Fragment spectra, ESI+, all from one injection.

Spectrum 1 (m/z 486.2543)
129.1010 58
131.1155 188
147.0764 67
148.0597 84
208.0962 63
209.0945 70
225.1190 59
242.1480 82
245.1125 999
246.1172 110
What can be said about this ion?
C21H36N5O8+; most likely C21H35N5O8 as [M+H]+. No structure assigned. RT 2.8 min.
Assigned peaks: 129.1010: C6H13N2O+; 209.0945: C15H13O+; 242.1480: C11H20N3O3+; 245.1125: C13H15N3O2+•
Chance of each structure for C21H35N5O8 [M+H]+: CC(C)CC(N)C(=O)NC(CCC(N)=O)C(=O)N1CCCC1C(=O)NC(CCC(=O)O)C(=O)O (in silico) 0.10; CCC(C)C(N)C(=O)NC(CCC(N)=O)C(=O)N1CCCC1C(=O)NC(CCC(=O)O)C(=O)O (in silico) 0.07; none of these 0.83

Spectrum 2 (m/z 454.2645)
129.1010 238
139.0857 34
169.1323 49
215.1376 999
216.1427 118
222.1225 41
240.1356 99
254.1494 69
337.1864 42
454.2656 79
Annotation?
C21H36N5O6+; most likely C21H35N5O6 as [M+H]+. No structure assigned. Class: Polypeptides. RT 3.1 min.
Assigned peaks: 129.1010: C6H13N2O+; 169.1323: C9H17N2O+; 215.1376: C10H19N2O3+; 240.1356: C16H18NO+; 454.2656: C21H36N5O6+ precursor
Chance of each structure for C21H35N5O6 [M+H]+: CC(C)C(NC(=O)C1CCCN1C(=O)C(CCCCN)NC(=O)C1CCC(=O)N1)C(=O)O (in silico) 0.22; none of these 0.78

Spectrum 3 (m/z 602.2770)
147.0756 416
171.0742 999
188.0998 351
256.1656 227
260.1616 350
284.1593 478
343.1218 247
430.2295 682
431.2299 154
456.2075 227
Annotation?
C24H40N7O11+; most likely C24H39N7O11 as [M+H]+. No structure assigned. Class: Carboxylic acids and derivatives. RT 3.1 min.
Assigned peaks: 147.0756: C5H11N2O3+; 171.0742: C7H11N2O3+; 256.1656: C15H20N4+•; 260.1616: C16H22NO2+; 284.1593: C14H18N7+; 343.1218: C13H19N4O7+

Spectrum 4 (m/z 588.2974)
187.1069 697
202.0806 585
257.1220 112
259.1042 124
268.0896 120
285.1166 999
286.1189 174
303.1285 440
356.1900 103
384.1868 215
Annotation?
C24H42N7O10+; most likely C24H41N7O10 as [M+H]+. No structure assigned. Class: Carboxylic acids and derivatives. RT 3.2 min.
Assigned peaks: 257.1220: C10H17N4O4+; 259.1042: C14H15N2O3+; 268.0896: C11H14N3O5+; 356.1900: C15H26N5O5+; 384.1868: C21H26N3O4+

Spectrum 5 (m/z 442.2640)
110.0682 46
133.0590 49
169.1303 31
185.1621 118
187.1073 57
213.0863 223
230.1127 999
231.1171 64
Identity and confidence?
C20H36N5O6+; most likely C20H35N5O6 as [M+H]+. No structure assigned. RT 3.2 min.
Assigned peaks: 133.0590: C4H9N2O3+; 185.1621: C10H21N2O+
Chance of each structure for C20H35N5O6 [M+H]+: CCC(C)C(N)C(=O)NC(C(=O)N1CCCC1C(=O)NC(CC(N)=O)C(=O)O)C(C)C (in silico) 0.10; CC(C)CC(N)C(=O)NC(C(=O)N1CCCC1C(=O)NC(CC(N)=O)C(=O)O)C(C)C (in silico) 0.07; none of these 0.83

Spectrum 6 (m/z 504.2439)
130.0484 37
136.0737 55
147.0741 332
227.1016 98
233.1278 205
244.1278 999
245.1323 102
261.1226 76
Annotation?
Ion formula C24H34N5O7+; adduct and structure open. Class: Polypeptides. RT 3.3 min.
Assigned peaks: 136.0737: C8H10NO+; 147.0741: C5H11N2O3+

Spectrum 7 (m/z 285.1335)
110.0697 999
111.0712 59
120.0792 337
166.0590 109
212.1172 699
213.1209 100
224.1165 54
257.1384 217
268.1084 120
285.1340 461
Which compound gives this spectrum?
Ion formula C15H17N4O2+; adduct and structure open. Class: Carboxylic acids and derivatives. RT 3.4 min.
Assigned peaks: 110.0697: C5H8N3+ (C10H9NO2 lost); 120.0792: C8H10N+ (C7H7N3O2 lost); 166.0590: C7H8N3O2+ (C8H9N lost); 224.1165: C14H14N3+ (CH3NO2 lost); 257.1384: C14H17N4O+ (CO lost); 285.1340: C15H17N4O2+ precursor
Chance of each structure: CYCLO(-HIS-PHE), O=C1NC(Cc2cnc[nH]2)C(=O)NC1Cc1ccccc1 as [M+H]+ 0.49; Phe-his, NC(Cc1ccccc1)C(=O)NC(Cc1cnc[nH]1)C(=O)O as [M+H-H2O]+ 0.14; none of these 0.37

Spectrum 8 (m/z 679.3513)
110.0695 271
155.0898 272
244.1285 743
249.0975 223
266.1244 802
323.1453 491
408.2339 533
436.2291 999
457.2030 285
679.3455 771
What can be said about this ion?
C29H47N10O9+; most likely C29H46N10O9 as [M+H]+. No structure assigned. Class: Polypeptides. RT 3.5 min.
Assigned peaks: 110.0695: C5H8N3+; 244.1285: C11H14N7+; 679.3455: C29H47N10O9+ precursor
Chance of each structure for C29H46N10O9 [M+H]+: CC(C)CC(NC(=O)CNC(=O)C(CCC(N)=O)NC(=O)C(N)Cc1cnc[nH]1)C(=O)N1CCCC1C(=O)NC(CCC(N)=O)C(=O)O 0.46; CCC(C)C(NC(=O)CNC(=O)C(CCC(N)=O)NC(=O)C(N)Cc1cnc[nH]1)C(=O)N1CCCC1C(=O)NC(CCC(N)=O)C(=O)O (in silico) 0.05; none of these 0.49

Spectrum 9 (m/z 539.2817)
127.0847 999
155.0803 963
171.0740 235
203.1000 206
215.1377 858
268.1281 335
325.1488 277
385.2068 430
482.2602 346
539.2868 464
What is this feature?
C24H39N6O8+; most likely C24H38N6O8 as [M+H]+. No structure assigned. Class: Polypeptides. RT 3.7 min.
Assigned peaks: 127.0847: C6H11N2O+; 155.0803: C7H11N2O2+; 171.0740: C7H11N2O3+; 203.1000: C8H15N2O4+; 215.1377: C10H19N2O3+
Chance of each structure for C24H38N6O8 [M+H]+: CC(C)C(NC(=O)C1CCCN1C(=O)CNC(=O)C1CC(O)CN1C(=O)C1CCCN1C(=O)CN)C(=O)O (in silico) 0.21; none of these 0.79

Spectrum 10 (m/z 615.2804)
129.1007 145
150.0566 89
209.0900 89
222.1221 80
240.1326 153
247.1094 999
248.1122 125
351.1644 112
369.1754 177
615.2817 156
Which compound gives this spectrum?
C26H43N6O9S+; most likely C26H42N6O9S as [M+H]+. No structure assigned. Class: Polypeptides. RT 3.8 min.
Assigned peaks: 129.1007: C6H13N2O+; 150.0566: C5H12NO2S+; 209.0900: C10H13N2O3+; 222.1221: C11H16N3O2+; 240.1326: C11H18N3O3+; 615.2817: C26H43N6O9S+ precursor
Chance of each structure for C26H42N6O9S [M+H]+: CSCCC(NC(=O)C1CCCN1C(=O)C(CCC(=O)O)NC(=O)C(CCCCN)NC(=O)C1CCC(=O)N1)C(=O)O (in silico) 0.21; none of these 0.79

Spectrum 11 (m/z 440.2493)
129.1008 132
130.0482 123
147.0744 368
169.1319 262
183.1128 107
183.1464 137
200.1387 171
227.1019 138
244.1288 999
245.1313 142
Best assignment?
C20H34N5O6+; most likely C20H33N5O6 as [M+H]+. No structure assigned. RT 4.3 min.
Assigned peaks: 129.1008: C6H13N2O+; 130.0482: C5H8NO3+; 147.0744: C5H11N2O3+; 169.1319: C9H17N2O+; 227.1019: C13H13N3O+•
Chance of each structure for C20H33N5O6 [M+H]+: CC(C)C(NC(=O)C1CCCN1)C(=O)N1CCCC1C(=O)NC(CCC(N)=O)C(=O)O (in silico) 0.16; none of these 0.84

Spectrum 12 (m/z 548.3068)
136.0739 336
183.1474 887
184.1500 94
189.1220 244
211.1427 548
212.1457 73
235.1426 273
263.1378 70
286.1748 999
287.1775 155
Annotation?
Ion formula C27H42N5O7+; adduct and structure open. Class: Polypeptides. RT 4.3 min.
Assigned peaks: 136.0739: C8H10NO+; 183.1474: C10H19N2O+; 189.1220: C8H17N2O3+; 211.1427: C11H19N2O2+; 235.1426: C13H19N2O2+

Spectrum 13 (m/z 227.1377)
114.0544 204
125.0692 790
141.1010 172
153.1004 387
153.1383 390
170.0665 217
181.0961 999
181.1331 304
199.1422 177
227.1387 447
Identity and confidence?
C11H19N2O3+; most likely C11H18N2O3 as [M+H]+. No structure assigned. Class: Carboxylic acids and derivatives. RT 4.4 min.
Assigned peaks: 114.0544: C5H8NO2+ (C6H11NO lost); 125.0692: C6H9N2O+ (C5H10O2 lost); 141.1010: C7H13N2O+ (C4H6O2 lost); 153.1004: C8H13N2O+ (C3H6O2 lost); 170.0665: C7H10N2O3+•; 181.0961: C9H13N2O2+ (C2H6O lost); 199.1422: C10H19N2O2+ (CO lost); 227.1387: C11H19N2O3+ precursor

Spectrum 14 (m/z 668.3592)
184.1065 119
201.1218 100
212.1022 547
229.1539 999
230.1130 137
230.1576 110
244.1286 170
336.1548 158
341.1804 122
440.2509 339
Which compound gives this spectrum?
C30H50N7O10+; most likely C30H49N7O10 as [M+H]+. No structure assigned. Class: Peptidomimetics. RT 4.6 min.
Assigned peaks: 184.1065: C8H14N3O2+; 201.1218: C9H17N2O3+; 212.1022: C11H16O4+•; 229.1539: C14H19N3+•; 230.1130: C10H12N7+; 244.1286: C11H14N7+; 440.2509: C25H34N3O4+

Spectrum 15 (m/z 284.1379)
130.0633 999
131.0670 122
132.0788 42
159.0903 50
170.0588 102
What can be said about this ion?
Level 2: cyclo(L-Trp-L-Pro) | C16H17N3O2 | [M+H]+ | O=C1NC(Cc2c[nH]c3ccccc23)C(=O)N2CCCC12. Belongs to Carboxylic acids and derivatives. RT 5.4 min.
Assigned peaks: 130.0633: C9H8N+ indolylmethyl (quinolinium); 132.0788: C9H10N+ (piece *Cc1c[nH]c2ccccc12); 159.0903: C10H11N2+ tryptophan immonium; 170.0588: C11H8NO+ (C5H10N2O lost)

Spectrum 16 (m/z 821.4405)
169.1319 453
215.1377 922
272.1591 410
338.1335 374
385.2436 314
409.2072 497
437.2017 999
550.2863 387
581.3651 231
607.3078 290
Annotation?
C38H61N8O12+; most likely C38H60N8O12 as [M+H]+. No structure assigned. Class: Polypeptides. RT 5.5 min.
Assigned peaks: 169.1319: C9H17N2O+; 215.1377: C10H19N2O3+; 338.1335: C16H16N7O2+; 550.2863: C31H40N3O6+
Chance of each structure for C38H60N8O12 [M+H]+: CC(C)CC(NC(=O)C(NC(=O)C1CCCN1C(=O)C(CCC(=O)O)NC(=O)C1CCC(=O)N1)C(C)C)C(=O)NCC(=O)N1CCCC1C(=O)NC(C(=O)O)C(C)C (in silico) 0.20; none of these 0.80

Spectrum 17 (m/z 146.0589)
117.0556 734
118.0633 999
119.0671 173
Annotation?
Ion formula C9H8NO+; adduct and structure open. RT 5.7 min.
Assigned peaks: 117.0556: C8H7N+•; 118.0633: C8H8N+ (CO lost)

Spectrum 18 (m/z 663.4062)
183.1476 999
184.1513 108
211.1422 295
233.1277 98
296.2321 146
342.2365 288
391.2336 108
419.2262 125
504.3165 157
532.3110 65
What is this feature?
C33H55N6O8+; most likely C33H54N6O8 as [M+H]+. No structure assigned. Class: Polypeptides. RT 6.1 min.
Assigned peaks: 183.1476: C10H19N2O+; 211.1422: C11H19N2O2+; 504.3165: C31H42N3O3+ (C2H13N3O5 lost); 532.3110: C32H42N3O4+ (CH13N3O4 lost)

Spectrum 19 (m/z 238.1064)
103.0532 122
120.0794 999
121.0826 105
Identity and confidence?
C12H15NO4, seen as [M+H]+; assigned to N-lactoyl-phenylalanine, CC(O)C(=O)NC(Cc1ccccc1)C(=O)O. Class: Carboxylic acids and derivatives. RT 6.2 min.
Assigned peaks: 103.0532: C8H7+ (C4H9NO4 lost); 120.0794: C8H10N+ phenylalanine immonium
Chance of each structure for C12H15NO4 [M+H]+: N-lactoyl-phenylalanine, CC(O)C(=O)NC(Cc1ccccc1)C(=O)O 0.93; none of these 0.07

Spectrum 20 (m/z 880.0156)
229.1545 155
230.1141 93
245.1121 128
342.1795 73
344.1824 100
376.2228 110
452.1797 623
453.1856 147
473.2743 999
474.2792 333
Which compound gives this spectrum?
Unknown. RT 6.3 min.

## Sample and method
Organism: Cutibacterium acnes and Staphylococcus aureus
Instrument: maXis
Material: culture supernatant XAD16 extract
Treatment: coculture
Medium: BHI liquid medium
Setting: anaerobic culture
Method: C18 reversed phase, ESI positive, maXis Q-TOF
Strain: KPA171202 and JE2
Dataset: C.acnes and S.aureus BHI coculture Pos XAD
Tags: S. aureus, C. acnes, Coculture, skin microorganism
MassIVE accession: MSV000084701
